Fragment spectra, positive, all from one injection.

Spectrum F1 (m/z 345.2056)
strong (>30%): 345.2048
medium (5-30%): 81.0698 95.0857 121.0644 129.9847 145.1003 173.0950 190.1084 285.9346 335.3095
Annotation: Composition C21H29O4+; not identified further. Likely class: Steroids and steroid derivatives. Estimated probability 0.99. It comes off at 322 s.
Structure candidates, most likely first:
  Formebolone, CC12C=C(C=O)C(=O)C=C1CCC1C2C(O)CC2(C)C1CCC2(C)O as [M+H]+: 22%
  Hydrocortisone, CC12CCC(=O)C=C1CCC1C2C(O)CC2(C)C1CCC2(O)C(=O)CO as [M+H-H2O]+: 20%
  CC12C=CC(=O)C=C1CCC1C2CCC2(C)C(C(=O)C(O)O)CCC12 as [M+H]+: 7%
  CC12C=CC(=O)C=C1CCC1C2CCC2(C)C1CCC2(O)C(=O)CO as [M+H]+: 3%
  20beta-Dihydroprednisolone, CC12C=CC(=O)C=C1CCC1C2C(O)CC2(C)C1CCC2(O)C(O)CO as [M+H-H2O]+: 3%
  something else: 45%
Fragment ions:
  345.2048: C21H29O4+ precursor
  173.0950: C12H13O+
  145.1003: C11H13+
  121.0644: C8H9O+
  95.0857: C7H11+
  81.0698: C6H9+

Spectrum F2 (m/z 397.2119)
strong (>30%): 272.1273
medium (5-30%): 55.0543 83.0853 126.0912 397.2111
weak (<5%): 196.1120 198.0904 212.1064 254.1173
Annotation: Composition C23H29N2O4+; not identified further. Estimated probability 0.98. It comes off at 334 s.
Fragment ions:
  397.2111: C23H29N2O4+ precursor
  272.1273: C16H18NO3+
  254.1173: C16H16NO2+
  212.1064: C14H14NO+
  126.0912: C7H12NO+
  83.0853: C6H11+
  55.0543: C4H7+

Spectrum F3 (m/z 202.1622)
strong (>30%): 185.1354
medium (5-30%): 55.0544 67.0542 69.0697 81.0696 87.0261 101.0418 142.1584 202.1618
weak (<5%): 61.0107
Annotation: Ion C11H24NS+, likely [M+H]+ of C11H23NS; structure open. Estimated probability 0.92. It comes off at 330 s.
Structure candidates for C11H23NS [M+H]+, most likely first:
  2-octyl-1,3-thiazolidine, CCCCCCCCC1NCCS1: 25%
  something else: 75%
Fragment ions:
  202.1618: C11H24NS+ precursor
  185.1354: C11H21S+ loss of NH3
  142.1584: C9H20N+ loss of C2H4S
  101.0418: C5H9S+
  87.0261: C4H7S+
  81.0696: C6H9+
  69.0697: C5H9+
  67.0542: C5H7+
  61.0107: C2H5S+
  55.0544: C4H7+

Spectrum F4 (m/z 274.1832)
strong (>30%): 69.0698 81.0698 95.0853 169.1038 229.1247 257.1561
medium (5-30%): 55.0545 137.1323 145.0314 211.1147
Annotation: Composition C14H28NO2S+; not identified further. Estimated probability 0.93. It comes off at 333 s.
Fragment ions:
  257.1561: C14H25O2S+ loss of NH3
  229.1247: C12H21O2S+ loss of C2H7N
  211.1147: C12H19OS+ loss of C2H9NO
  169.1038: C10H17S+
  145.0314: C6H9O2S+
  137.1323: C10H17+
  95.0853: C7H11+
  81.0698: C6H9+
  69.0698: C5H9+
  55.0545: C4H7+

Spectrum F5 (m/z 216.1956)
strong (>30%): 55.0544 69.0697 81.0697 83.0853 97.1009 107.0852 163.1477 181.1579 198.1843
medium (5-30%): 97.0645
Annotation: Composition C12H26NO2+; not identified further. Estimated probability 1.00. It comes off at 312 s.
Fragment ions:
  198.1843: C12H24NO+ loss of H2O
  181.1579: C12H21O+ loss of H2O + NH3
  163.1477: C12H19+ loss of 2 H2O + NH3
  107.0852: C8H11+
  97.1009: C7H13+
  97.0645: C6H9O+
  83.0853: C6H11+
  81.0697: C6H9+
  69.0697: C5H9+
  55.0544: C4H7+

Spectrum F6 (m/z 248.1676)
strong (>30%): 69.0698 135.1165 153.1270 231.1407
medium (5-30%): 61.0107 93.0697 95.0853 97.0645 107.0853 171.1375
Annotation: Composition C12H26NO2S+; not identified further. Estimated probability 0.98. It comes off at 314 s.
Fragment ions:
  231.1407: C12H23O2S+ loss of NH3
  171.1375: C10H19O2+ loss of C2H7NS
  153.1270: C10H17O+ loss of C2H9NOS
  135.1165: C10H15+
  107.0853: C8H11+
  97.0645: C6H9O+
  95.0853: C7H11+
  93.0697: C7H9+
  69.0698: C5H9+
  61.0107: C2H5S+

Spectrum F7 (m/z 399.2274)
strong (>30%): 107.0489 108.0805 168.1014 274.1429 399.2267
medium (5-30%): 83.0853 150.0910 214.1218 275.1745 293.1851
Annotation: Best ion formula, uncertain: C23H31N2O4+. Estimated probability 0.85. It comes off at 337 s.
Fragment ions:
  399.2267: C23H31N2O4+ precursor
  293.1851: C16H25N2O3+
  275.1745: C16H23N2O2+
  274.1429: C16H20NO3+
  214.1218: C14H16NO+
  168.1014: C9H14NO2+
  150.0910: C9H12NO+
  108.0805: C7H10N+
  107.0489: C7H7O+
  83.0853: C6H11+

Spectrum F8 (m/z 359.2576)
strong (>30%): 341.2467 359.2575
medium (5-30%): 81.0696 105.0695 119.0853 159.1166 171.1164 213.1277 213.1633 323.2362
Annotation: Composition C23H35O3+; not identified further. Estimated probability 1.00. It comes off at 345 s.
Fragment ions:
  359.2575: C23H35O3+ precursor
  341.2467: C23H33O2+ loss of H2O
  323.2362: C23H31O+ loss of 2 H2O
  213.1633: C16H21+
  213.1277: C15H17O+
  171.1164: C13H15+
  159.1166: C12H15+
  119.0853: C9H11+
  105.0695: C8H9+
  81.0696: C6H9+

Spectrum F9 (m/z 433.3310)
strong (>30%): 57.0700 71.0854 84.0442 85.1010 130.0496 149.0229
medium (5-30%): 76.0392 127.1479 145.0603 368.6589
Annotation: Ion C27H45O4+, likely [M+H]+ of C27H44O4; structure open. Estimated probability 0.95. It comes off at 314 s.
Fragment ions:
  149.0229: C8H5O3+
  127.1479: C9H19+
  85.1010: C6H13+
  71.0854: C5H11+
  57.0700: C4H9+

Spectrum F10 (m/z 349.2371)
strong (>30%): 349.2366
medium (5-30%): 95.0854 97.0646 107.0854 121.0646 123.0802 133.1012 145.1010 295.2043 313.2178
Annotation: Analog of Oxandrolone (CC12COC(=O)CC1CCC1C2CCC2(C)C1CCC2(C)O); mass difference +42.0106, +C2H2O. That gives C21H32O4 ([M+H]+). The link is tentative. It comes off at 307 s.
Fragment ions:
  349.2366: C21H33O4+ precursor
  295.2043: C21H27O+ loss of 3 H2O
  145.1010: C11H13+
  133.1012: C10H13+
  123.0802: C8H11O+
  121.0646: C8H9O+
  107.0854: C8H11+
  97.0646: C6H9O+
  95.0854: C7H11+

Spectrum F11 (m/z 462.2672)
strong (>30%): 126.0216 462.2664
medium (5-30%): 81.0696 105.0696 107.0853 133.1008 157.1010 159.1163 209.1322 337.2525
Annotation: Level 3: related to the [M+H-2H2O]+ ion of Taurocholic acid, CC(CCC(=O)NCCS(=O)(=O)O)C1CCC2C3C(O)CC4CC(O)CCC4(C)C3CC(O)C12C, with -H2O (-18.0106 Da). That gives C26H40NO4S+. Treat the relationship as a lead only. It comes off at 319 s.
Fragment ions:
  462.2664: C26H40NO4S+ precursor
  337.2525: C24H33O+
  209.1322: C16H17+
  159.1163: C12H15+
  157.1010: C12H13+
  133.1008: C10H13+
  126.0216: C2H8NO3S+
  107.0853: C8H11+
  105.0696: C8H9+
  81.0696: C6H9+

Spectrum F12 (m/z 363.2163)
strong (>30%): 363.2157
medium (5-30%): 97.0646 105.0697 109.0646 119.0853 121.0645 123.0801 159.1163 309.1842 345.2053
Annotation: Level 3: C21H30O5 | [M+H]+ | Hydrocortisone or isomer | CC12CCC(=O)C=C1CCC1C2C(O)CC2(C)C1CCC2(O)C(=O)CO. It comes off at 314 s.
Fragment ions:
  363.2157: C21H31O5+ precursor
  309.1842: C21H25O2+ loss of 3 H2O
  159.1163: C12H15+
  123.0801: C8H11O+
  121.0645: C8H9O+
  119.0853: C9H11+
  109.0646: C7H9O+
  105.0697: C8H9+
  97.0646: C6H9O+

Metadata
Sample origin: Mus musculus
MS platform: Q Exactive
Title: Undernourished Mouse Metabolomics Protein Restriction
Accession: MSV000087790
